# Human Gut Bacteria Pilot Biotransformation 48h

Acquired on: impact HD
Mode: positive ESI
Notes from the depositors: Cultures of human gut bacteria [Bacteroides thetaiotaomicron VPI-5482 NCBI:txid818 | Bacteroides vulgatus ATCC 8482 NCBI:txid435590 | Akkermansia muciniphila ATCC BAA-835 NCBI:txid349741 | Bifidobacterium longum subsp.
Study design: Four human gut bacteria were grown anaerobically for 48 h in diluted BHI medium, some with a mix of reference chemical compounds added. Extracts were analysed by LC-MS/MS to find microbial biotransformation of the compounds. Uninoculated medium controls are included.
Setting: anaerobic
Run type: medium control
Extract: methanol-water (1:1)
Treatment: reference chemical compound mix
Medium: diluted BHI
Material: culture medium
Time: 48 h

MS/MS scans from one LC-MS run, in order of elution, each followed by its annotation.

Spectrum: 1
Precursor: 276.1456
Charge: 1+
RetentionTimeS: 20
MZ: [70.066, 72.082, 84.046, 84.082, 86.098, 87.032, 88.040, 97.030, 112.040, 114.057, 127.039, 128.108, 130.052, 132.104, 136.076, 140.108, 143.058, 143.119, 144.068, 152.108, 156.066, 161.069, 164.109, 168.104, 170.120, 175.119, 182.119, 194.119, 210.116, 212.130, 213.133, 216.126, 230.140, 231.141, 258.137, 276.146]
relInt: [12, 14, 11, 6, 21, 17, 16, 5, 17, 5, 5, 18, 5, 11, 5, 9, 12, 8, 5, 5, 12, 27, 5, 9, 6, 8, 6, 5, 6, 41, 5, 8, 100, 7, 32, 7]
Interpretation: Ion formula C12H22NO6+; adduct and structure open. Class: Carboxylic acids and derivatives. (p = 1.00).
Assigned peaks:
- 70.066 = C4H8N+
- 72.082 = C4H10N+
- 88.040 = C3H6NO2+
- 97.030 = C5H5O2+
- 112.040 = C5H6NO2+
- 127.039 = C6H7O3+
- 128.108 = C7H14NO+
- 136.076 = C8H10NO+
- 140.108 = C8H14NO+
- 152.108 = C9H14NO+
- 156.066 = C7H10NO3+
- 182.119 = C10H16NO2+ (loss of C2H6O4)
- 194.119 = C11H16NO2+ (loss of CH6O4)
- 212.130 = C11H18NO3+ (loss of CH2O2 + H2O)
- 230.140 = C11H20NO4+ (loss of CH2O2)
- 276.146 = precursor

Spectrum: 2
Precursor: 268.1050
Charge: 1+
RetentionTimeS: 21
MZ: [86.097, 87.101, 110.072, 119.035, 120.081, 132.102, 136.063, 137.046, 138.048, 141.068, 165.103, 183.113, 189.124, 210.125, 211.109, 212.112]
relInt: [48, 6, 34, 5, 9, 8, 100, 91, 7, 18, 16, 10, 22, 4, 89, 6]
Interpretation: Likely formula C10H13N5O4 ([M+H]+, ion C10H14N5O4+). Class: Purine nucleosides. (p = 0.90).
Assigned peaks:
- 110.072 = C5H8N3+
- 119.035 = C4H7O4+
- 120.081 = C8H10N+
- 136.063 = C5H6N5+
- 137.046 = C5H5N4O+
- 165.103 = C9H13N2O+
Ranked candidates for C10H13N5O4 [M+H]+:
- Adenosine, Nc1ncnc2c1ncn2C1OC(CO)C(O)C1O, p=0.38
- 2-(hydroxymethyl)-5-(2-imino-1H-purin-9-yl)oxolane-3,4-diol, N=c1nc2c(c[nH]1)ncn2C1OC(CO)C(O)C1O, p=0.04
- none of these, p=0.58

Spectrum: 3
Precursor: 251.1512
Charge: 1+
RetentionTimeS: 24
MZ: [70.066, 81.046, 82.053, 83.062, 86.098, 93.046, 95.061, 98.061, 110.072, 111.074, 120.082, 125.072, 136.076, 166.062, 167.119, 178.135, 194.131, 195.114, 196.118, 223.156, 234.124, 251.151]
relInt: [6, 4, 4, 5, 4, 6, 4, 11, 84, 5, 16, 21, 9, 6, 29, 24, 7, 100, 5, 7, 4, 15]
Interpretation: Ion formula C12H19N4O2+; adduct and structure open. Class: Carboxylic acids and derivatives. (p = 0.97).
Assigned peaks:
- 70.066 = C4H8N+
- 81.046 = C4H5N2+
- 83.062 = C4H7N2+
- 86.098 = C5H12N+
- 93.046 = C5H5N2+
- 95.061 = C5H7N2+
- 98.061 = C5H8NO+
- 110.072 = C5H8N3+
- 120.082 = C8H10N+
- 125.072 = C6H9N2O+
- 136.076 = C8H10NO+
- 166.062 = C7H8N3O2+ (loss of C5H11N)
- 167.119 = C9H15N2O+ (loss of C3H4N2O)
- 178.135 = C10H16N3+ (loss of C2H3NO2)
- 195.114 = C10H15N2O2+ (loss of C2H4N2)
- 223.156 = C11H19N4O+ (loss of CO)
- 234.124 = C12H16N3O2+ (loss of NH3)
- 251.151 = precursor

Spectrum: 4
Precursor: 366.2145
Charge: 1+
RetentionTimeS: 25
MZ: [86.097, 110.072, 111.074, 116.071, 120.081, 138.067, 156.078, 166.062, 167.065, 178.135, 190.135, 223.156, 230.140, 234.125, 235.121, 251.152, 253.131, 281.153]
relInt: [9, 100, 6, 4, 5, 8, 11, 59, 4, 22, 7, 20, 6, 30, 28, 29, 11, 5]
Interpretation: Likely formula C17H27N5O4 ([M+H]+, ion C17H28N5O4+). (p = 0.99).
Assigned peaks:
- 86.097 = C5H12N+
- 110.072 = C5H8N3+
- 116.071 = C5H10NO2+
- 120.081 = C8H10N+
- 138.067 = C6H8N3O+
- 156.078 = C6H10N3O2+
- 166.062 = C7H8N3O2+
- 178.135 = C10H16N3+
- 190.135 = C11H16N3+
- 223.156 = C11H19N4O+
- 230.140 = C11H20NO4+
- 234.125 = C12H16N3O2+
- 235.121 = C13H17NO3+•
- 251.152 = C12H19N4O2+
- 253.131 = C11H17N4O3+
Ranked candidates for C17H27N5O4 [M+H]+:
- CC(C)CC(N)C(=O)NC(Cc1cnc[nH]1)C(=O)N1CCCC1C(=O)O, p=0.47
- CCC(C)C(N)C(=O)NC(Cc1cnc[nH]1)C(=O)N1CCCC1C(=O)O, p=0.11
- none of these, p=0.42

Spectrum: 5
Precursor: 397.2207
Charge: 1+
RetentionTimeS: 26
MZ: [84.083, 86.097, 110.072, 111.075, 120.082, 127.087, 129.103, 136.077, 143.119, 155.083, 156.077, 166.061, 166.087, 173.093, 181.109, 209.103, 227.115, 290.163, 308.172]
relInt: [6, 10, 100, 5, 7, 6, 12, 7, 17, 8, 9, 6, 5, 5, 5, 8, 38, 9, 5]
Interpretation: Likely formula C17H28N6O5 ([M+H]+, ion C17H29N6O5+). Class: Polypeptides. (p = 0.95).
Assigned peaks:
- 86.097 = C5H12N+
- 110.072 = C5H8N3+
- 120.082 = C8H10N+
- 127.087 = C6H11N2O+
- 129.103 = C6H13N2O+
- 136.077 = C8H10NO+
- 143.119 = C7H15N2O+
- 155.083 = C7H11N2O2+
- 156.077 = C6H10N3O2+
- 166.061 = C7H8N3O2+
- 166.087 = C9H12NO2+
- 173.093 = C7H13N2O3+
- 181.109 = C8H13N4O+
- 209.103 = C9H13N4O2+
- 227.115 = C9H15N4O3+
- 290.163 = C14H20N5O2+
Ranked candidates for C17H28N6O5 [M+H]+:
- CC(C)CC(NC(=O)CN)C(=O)NC(Cc1cnc[nH]1)C(=O)NC(C)C(=O)O (in silico), p=0.12
- CCC(C)C(NC(=O)CN)C(=O)NC(Cc1cnc[nH]1)C(=O)NC(C)C(=O)O (in silico), p=0.10
- none of these, p=0.78
